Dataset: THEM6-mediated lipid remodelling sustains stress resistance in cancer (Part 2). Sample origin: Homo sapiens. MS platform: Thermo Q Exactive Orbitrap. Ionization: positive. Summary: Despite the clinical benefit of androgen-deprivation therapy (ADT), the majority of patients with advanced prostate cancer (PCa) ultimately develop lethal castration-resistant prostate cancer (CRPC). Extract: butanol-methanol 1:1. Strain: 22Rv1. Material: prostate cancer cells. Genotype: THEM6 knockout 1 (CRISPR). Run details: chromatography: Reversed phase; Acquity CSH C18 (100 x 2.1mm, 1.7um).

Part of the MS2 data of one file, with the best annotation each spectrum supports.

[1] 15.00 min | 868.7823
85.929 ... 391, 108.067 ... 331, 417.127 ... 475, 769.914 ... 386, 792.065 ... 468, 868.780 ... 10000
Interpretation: No confident match or formula.

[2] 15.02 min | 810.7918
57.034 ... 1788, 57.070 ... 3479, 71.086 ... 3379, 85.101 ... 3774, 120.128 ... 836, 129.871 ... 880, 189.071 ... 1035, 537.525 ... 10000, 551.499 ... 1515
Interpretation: Tentative composition C51H104NO5+.
Peaks:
- 57.034 = C3H5O+
- 57.070 = C4H9+
- 71.086 = C5H11+
- 85.101 = C6H13+
- 537.525 = C35H69O3+

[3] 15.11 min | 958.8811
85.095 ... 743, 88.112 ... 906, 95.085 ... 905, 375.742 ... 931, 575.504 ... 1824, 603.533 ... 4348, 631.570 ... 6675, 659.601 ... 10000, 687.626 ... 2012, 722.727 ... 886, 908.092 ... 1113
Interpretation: triacylglycerol; TG 58:3; C61H112O6; [M+NH4]+.
Peaks:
- 88.112 = C5H14N+
- 95.085 = C7H11+
- 575.504 = C37H67O4+
- 603.533 = C39H71O4+

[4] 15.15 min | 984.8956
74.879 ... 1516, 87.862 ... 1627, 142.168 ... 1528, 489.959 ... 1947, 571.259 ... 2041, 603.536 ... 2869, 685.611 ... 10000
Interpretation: triacylglycerol; TG 60:4; C63H114O6; [M+NH4]+.
Peaks:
- 603.536 = C39H71O4+
- 685.611 = C45H81O4+

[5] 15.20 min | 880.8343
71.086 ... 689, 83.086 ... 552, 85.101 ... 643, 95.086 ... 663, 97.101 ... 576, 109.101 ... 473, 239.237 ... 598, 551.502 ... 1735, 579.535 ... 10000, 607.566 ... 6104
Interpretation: [M+NH4]+ of TG 52:0, C55H106O6 (rule-based lipid annotation).
Peaks:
- 71.086 = C5H11+
- 83.086 = C6H11+
- 85.101 = C6H13+
- 95.086 = C7H11+
- 97.101 = C7H13+
- 109.101 = C8H13+
- 239.237 = C16H31O+
- 551.502 = C35H67O4+
- 579.535 = C37H71O4+
- 607.566 = C39H75O4+

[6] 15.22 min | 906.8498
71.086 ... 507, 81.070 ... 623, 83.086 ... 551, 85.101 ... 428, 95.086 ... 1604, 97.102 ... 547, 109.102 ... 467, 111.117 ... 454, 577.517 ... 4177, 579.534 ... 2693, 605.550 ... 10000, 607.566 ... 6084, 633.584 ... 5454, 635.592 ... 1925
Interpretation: Lipid: TG 54:1 (C57H108O6, [M+NH4]+). Only the total of carbons and double bonds is known.
Peaks:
- 71.086 = C5H11+
- 81.070 = C6H9+
- 83.086 = C6H11+
- 85.101 = C6H13+
- 95.086 = C7H11+
- 97.102 = C7H13+
- 111.117 = C8H15+
- 577.517 = C37H69O4+
- 579.534 = C37H71O4+
- 605.550 = C39H73O4+
- 607.566 = C39H75O4+
- 633.584 = C41H77O4+

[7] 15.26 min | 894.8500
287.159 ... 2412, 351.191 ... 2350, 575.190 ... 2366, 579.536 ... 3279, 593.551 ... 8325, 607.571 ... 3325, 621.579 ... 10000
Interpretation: Level 3: TG 53:0 | C56H108O6 | [M+NH4]+.
Peaks:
- 579.536 = C37H71O4+
- 593.551 = C38H73O4+
- 621.579 = C40H77O4+

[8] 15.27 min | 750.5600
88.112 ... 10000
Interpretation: No annotation.

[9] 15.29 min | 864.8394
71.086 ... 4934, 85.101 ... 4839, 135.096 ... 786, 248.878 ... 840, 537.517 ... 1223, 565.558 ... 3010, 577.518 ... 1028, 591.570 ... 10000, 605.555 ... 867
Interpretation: Ion C55H110NO5+, likely [M+NH4]+ of C55H106O5; structure open. Confidence 0.99.
Peaks:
- 71.086 = C5H11+
- 85.101 = C6H13+
- 565.558 = C37H73O3+
- 591.570 = C39H75O3+

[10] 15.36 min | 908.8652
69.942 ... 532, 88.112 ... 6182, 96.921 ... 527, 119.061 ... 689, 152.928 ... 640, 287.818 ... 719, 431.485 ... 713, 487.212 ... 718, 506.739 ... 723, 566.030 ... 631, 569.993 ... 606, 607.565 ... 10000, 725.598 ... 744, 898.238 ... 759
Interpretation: The ion is C57H114NO6+. Likely class: Glycerolipids. Confidence 1.00.
Peaks:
- 607.565 = C39H75O4+

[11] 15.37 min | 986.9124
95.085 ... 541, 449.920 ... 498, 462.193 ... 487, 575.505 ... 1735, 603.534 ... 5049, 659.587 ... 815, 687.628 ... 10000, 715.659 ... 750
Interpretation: Level 3: TG 60:3 | C63H116O6 | [M+NH4]+.
Peaks:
- 95.085 = C7H11+
- 575.505 = C37H67O4+
- 603.534 = C39H71O4+
- 687.628 = C45H83O4+
- 715.659 = C47H87O4+

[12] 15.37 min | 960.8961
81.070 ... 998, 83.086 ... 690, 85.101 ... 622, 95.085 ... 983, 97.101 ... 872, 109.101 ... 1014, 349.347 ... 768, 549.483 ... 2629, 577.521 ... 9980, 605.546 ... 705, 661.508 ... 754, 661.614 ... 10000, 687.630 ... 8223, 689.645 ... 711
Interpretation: Level 3: TG 58:2 | C61H114O6 | [M+NH4]+.
Peaks:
- 81.070 = C6H9+
- 83.086 = C6H11+
- 85.101 = C6H13+
- 95.085 = C7H11+
- 97.101 = C7H13+
- 109.101 = C8H13+
- 349.347 = C24H45O+
- 577.521 = C37H69O4+
- 661.614 = C43H81O4+
- 687.630 = C45H83O4+
- 689.645 = C45H85O4+

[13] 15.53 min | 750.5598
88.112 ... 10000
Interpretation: Unassigned.

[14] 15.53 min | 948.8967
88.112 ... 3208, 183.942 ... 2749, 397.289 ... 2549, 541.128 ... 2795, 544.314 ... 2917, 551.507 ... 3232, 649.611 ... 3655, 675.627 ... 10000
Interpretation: The ion is C60H118NO6+. Likely class: Glycerolipids. Confidence 0.97.
Peaks:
- 649.611 = C42H81O4+
- 675.627 = C44H83O4+

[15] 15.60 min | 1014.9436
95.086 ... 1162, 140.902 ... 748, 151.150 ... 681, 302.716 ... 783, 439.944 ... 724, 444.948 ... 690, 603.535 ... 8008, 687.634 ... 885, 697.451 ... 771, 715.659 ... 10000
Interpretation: triacylglycerol; TG 62:3; C65H120O6; [M+NH4]+. Only the total of carbons and double bonds is known.
Peaks:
- 95.086 = C7H11+
- 603.535 = C39H71O4+
- 715.659 = C47H87O4+

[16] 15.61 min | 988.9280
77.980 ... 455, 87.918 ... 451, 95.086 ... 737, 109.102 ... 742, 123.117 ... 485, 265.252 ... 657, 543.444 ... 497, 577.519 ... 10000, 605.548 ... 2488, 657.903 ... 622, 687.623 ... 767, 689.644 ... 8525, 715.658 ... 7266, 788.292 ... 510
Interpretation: Level 3: TG 60:2 | C63H118O6 | [M+NH4]+.
Peaks:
- 95.086 = C7H11+
- 109.102 = C8H13+
- 123.117 = C9H15+
- 265.252 = C18H33O+
- 577.519 = C37H69O4+
- 605.548 = C39H73O4+
- 689.644 = C45H85O4+
- 715.658 = C47H87O4+

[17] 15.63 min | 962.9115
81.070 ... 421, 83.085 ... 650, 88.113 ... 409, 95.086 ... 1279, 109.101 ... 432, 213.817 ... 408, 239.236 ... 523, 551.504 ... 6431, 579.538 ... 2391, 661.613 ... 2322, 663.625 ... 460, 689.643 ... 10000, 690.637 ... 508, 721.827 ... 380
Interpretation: triacylglycerol; TG 58:1; C61H116O6; [M+NH4]+.
Peaks:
- 81.070 = C6H9+
- 83.085 = C6H11+
- 88.113 = C5H14N+
- 95.086 = C7H11+
- 109.101 = C8H13+
- 239.236 = C16H31O+
- 551.504 = C35H67O4+
- 661.613 = C43H81O4+
- 689.643 = C45H85O4+

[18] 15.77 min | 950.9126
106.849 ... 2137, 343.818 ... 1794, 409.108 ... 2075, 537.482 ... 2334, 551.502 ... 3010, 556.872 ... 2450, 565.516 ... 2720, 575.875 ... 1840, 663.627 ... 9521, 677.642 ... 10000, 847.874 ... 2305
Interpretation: The ion is C60H120NO6+. Confidence 0.96.
Peaks:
- 551.502 = C35H67O4+
- 663.627 = C43H83O4+
- 677.642 = C44H85O4+

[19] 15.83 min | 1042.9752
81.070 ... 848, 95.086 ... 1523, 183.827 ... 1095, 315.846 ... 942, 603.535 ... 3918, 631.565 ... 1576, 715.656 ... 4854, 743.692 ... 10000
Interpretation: Ion C67H128NO6+, likely [M+NH4]+ of C67H124O6; structure open. Confidence 0.98.
Peaks:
- 81.070 = C6H9+
- 95.086 = C7H11+
- 603.535 = C39H71O4+
- 631.565 = C41H75O4+
- 743.692 = C49H91O4+

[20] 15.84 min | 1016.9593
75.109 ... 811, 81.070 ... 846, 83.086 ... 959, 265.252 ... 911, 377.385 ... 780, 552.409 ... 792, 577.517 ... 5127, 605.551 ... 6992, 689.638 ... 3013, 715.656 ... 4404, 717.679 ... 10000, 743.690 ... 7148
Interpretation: triacylglycerol; TG 62:2; C65H122O6; [M+NH4]+.
Peaks:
- 81.070 = C6H9+
- 83.086 = C6H11+
- 265.252 = C18H33O+
- 577.517 = C37H69O4+
- 605.551 = C39H73O4+
- 743.690 = C49H91O4+

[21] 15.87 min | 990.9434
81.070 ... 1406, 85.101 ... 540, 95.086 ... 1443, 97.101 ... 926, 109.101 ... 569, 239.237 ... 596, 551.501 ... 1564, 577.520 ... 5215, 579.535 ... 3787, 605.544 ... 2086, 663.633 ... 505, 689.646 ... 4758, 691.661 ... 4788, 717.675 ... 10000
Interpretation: Level 3: TG 60:1 | C63H120O6 | [M+NH4]+.
Peaks:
- 81.070 = C6H9+
- 85.101 = C6H13+
- 95.086 = C7H11+
- 97.101 = C7H13+
- 109.101 = C8H13+
- 239.237 = C16H31O+
- 551.501 = C35H67O4+
- 577.520 = C37H69O4+
- 579.535 = C37H71O4+
- 689.646 = C45H85O4+
- 691.661 = C45H87O4+
- 717.675 = C47H89O4+

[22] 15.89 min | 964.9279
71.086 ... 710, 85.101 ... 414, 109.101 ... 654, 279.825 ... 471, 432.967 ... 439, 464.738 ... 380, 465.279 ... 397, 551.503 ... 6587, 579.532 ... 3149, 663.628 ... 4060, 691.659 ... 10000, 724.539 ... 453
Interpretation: Lipid: TG 58:0 (C61H118O6, [M+NH4]+).
Peaks:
- 71.086 = C5H11+
- 85.101 = C6H13+
- 109.101 = C8H13+
- 551.503 = C35H67O4+
- 663.628 = C43H83O4+
- 691.659 = C45H87O4+

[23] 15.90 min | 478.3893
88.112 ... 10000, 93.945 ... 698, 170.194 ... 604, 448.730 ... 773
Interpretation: The ion is C29H52NO4+. Confidence 0.94.
Peaks:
- 88.112 = C5H14N+

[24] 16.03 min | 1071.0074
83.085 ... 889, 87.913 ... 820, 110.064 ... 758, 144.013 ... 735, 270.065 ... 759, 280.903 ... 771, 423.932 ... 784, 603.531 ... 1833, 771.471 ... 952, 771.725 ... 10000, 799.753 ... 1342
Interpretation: Tentative composition C69H132NO6+.
Peaks:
- 83.085 = C6H11+
- 771.725 = C51H95O4+
- 799.753 = C53H99O4+

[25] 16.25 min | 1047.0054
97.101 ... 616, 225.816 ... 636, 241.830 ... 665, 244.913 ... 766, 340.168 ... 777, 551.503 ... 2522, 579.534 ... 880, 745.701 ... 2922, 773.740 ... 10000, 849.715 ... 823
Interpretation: Ion C67H132NO6+, likely [M+NH4]+ of C67H128O6; structure open. Confidence 0.95.
Peaks:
- 97.101 = C7H13+
- 579.534 = C37H71O4+
- 773.740 = C51H97O4+

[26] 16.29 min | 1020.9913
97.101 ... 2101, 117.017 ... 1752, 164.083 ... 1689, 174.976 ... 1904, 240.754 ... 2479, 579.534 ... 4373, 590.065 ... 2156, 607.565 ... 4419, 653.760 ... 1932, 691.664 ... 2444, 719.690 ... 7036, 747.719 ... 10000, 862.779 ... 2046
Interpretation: Level 3: TG 62:0 | C65H126O6 | [M+NH4]+.
Peaks:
- 97.101 = C7H13+
- 164.083 = C10H12O2+•
- 579.534 = C37H71O4+
- 607.565 = C39H75O4+
- 719.690 = C47H91O4+

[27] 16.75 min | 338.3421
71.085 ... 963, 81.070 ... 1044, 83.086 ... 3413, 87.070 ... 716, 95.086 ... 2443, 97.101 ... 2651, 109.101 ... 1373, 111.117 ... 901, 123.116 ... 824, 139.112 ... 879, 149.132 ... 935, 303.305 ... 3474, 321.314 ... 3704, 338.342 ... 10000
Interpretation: [M+H]+ of FA 22:1 amide, C22H43NO. Confidence 0.94.
Peaks:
- 71.085 = C5H11+
- 81.070 = C6H9+
- 83.086 = C6H11+
- 95.086 = C7H11+
- 97.101 = C7H13+
- 109.101 = C8H13+
- 111.117 = C8H15+
- 123.116 = C9H15+
- 139.112 = C9H15O+
- 149.132 = C11H17+
- 303.305 = C22H39+
- 321.314 = C22H41O+
- 338.342 = C22H44NO+ (precursor)
